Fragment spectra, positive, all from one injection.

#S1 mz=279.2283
55.017 999 <C3H3O+>
55.053 893 <C4H7+>
67.053 714 <C5H7+>
79.051 582
81.069 301 <C6H9+>
57.068 289 <C4H9+>
69.068 275
83.047 161
83.083 147
95.085 138 <C7H11+>
71.046 134
107.082 134
94.072 131
91.049 130
93.069 118 <C7H9+>
58.071 107
56.057 101
85.063 81 <C5H9O+>
ID: Ion formula C18H31O2+; adduct and structure open. tR 4.1 min.

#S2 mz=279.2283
55.018 999 <C3H3O+>
55.054 917 <C4H7+>
79.052 346
67.053 303 <C5H7+>
93.071 294
69.071 292 <C5H9+>
57.070 280 <C4H9+>
95.084 222
77.039 178 <C6H5+>
81.069 157 <C6H9+>
83.050 154 <C5H7O+>
83.086 144 <C6H11+>
91.054 143 <C7H7+>
107.086 133 <C8H11+>
84.053 105
70.075 85
109.109 77
94.074 73
ID: Ion formula C18H31O2+; adduct and structure open. tR 4.2 min.

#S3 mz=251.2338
55.054 999 <C4H7+>
55.018 483 <C3H3O+>
67.054 231 <C5H7+>
69.069 177 <C5H9+>
57.068 138
57.032 88
53.038 76 <C4H5+>
81.069 73 <C6H9+>
79.052 67
68.058 66
65.038 56 <C5H5+>
97.066 56 <C6H9O+>
93.067 50
105.073 47
60.079 45
70.072 44
83.086 44 <C6H11+>
120.081 38
ID: Ion formula C17H31O+; adduct and structure open. tR 4.2 min.
Structure candidates for C17H30O [M+H]+, most likely first: heptadeca-1,16-dien-3-one, C=CCCCCCCCCCCCCC(=O)C=C (0.28) | heptadeca-2,12-dienal, CCCCC=CCCCCCCCCC=CC=O (0.06) | heptadeca-5,16-dien-7-one, C=CCCCCCCCCC(=O)C=CCCCC (0.04) | heptadeca-12,14,16-trien-6-ol, C=CC=CC=CCCCCCC(O)CCCCC (0.03) | not listed (0.59)

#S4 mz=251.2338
55.019 999 <C3H3O+>
55.054 980 <C4H7+>
67.055 656 <C5H7+>
57.070 320 <C4H9+>
105.066 288
57.033 230 <C3H5O+>
69.068 214 <C5H9+>
79.055 213 <C6H7+>
95.085 195 <C7H11+>
125.072 166
70.063 147
107.045 147
82.072 137
77.035 136
104.104 133
83.047 123
58.036 122
108.091 95
ID: Ion formula C17H31O+; adduct and structure open. tR 4.2 min.
Structure candidates for C17H30O [M+H]+, most likely first: heptadeca-1,16-dien-3-one, C=CCCCCCCCCCCCCC(=O)C=C (0.27) | heptadeca-2,12-dienal, CCCCC=CCCCCCCCCC=CC=O (0.06) | heptadeca-5,16-dien-7-one, C=CCCCCCCCCC(=O)C=CCCCC (0.04) | heptadeca-12,14,16-trien-6-ol, C=CC=CC=CCCCCCC(O)CCCCC (0.03) | not listed (0.60)

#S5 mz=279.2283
55.054 999 <C4H7+>
55.017 822 <C3H3O+>
93.072 757
67.054 720 <C5H7+>
91.054 472 <C7H7+>
81.071 415 <C6H9+>
79.054 290 <C6H7+>
69.071 257 <C5H9+>
95.087 231
71.053 177
71.087 161
83.084 148 <C6H11+>
57.032 146 <C3H5O+>
83.048 129 <C5H7O+>
72.080 115
103.053 108 <C8H7+>
108.080 89
105.070 84 <C8H9+>
ID: Ion formula C18H31O2+; adduct and structure open. tR 4.2 min.

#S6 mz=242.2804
57.069 999 <C4H9+>
87.067 257
71.083 245
100.111 186 <C6H14N+>
91.055 169
81.069 142
71.048 92
131.084 72
69.071 70 <C5H9+>
174.088 44
ID: Ion formula C16H36N+; adduct and structure open. Likely class: Organonitrogen compounds. tR 4.4 min.

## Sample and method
Study organism: Marine sponges, algae and tunicates
Study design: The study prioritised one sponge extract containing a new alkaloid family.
Method: UPLC-QTOF MS/MS, Agilent 6545
Material: marine sponge n-BuOH extract
Extract: n-BuOH partition of EtOH extract
Dataset: Marine Specimens Lab
MassIVE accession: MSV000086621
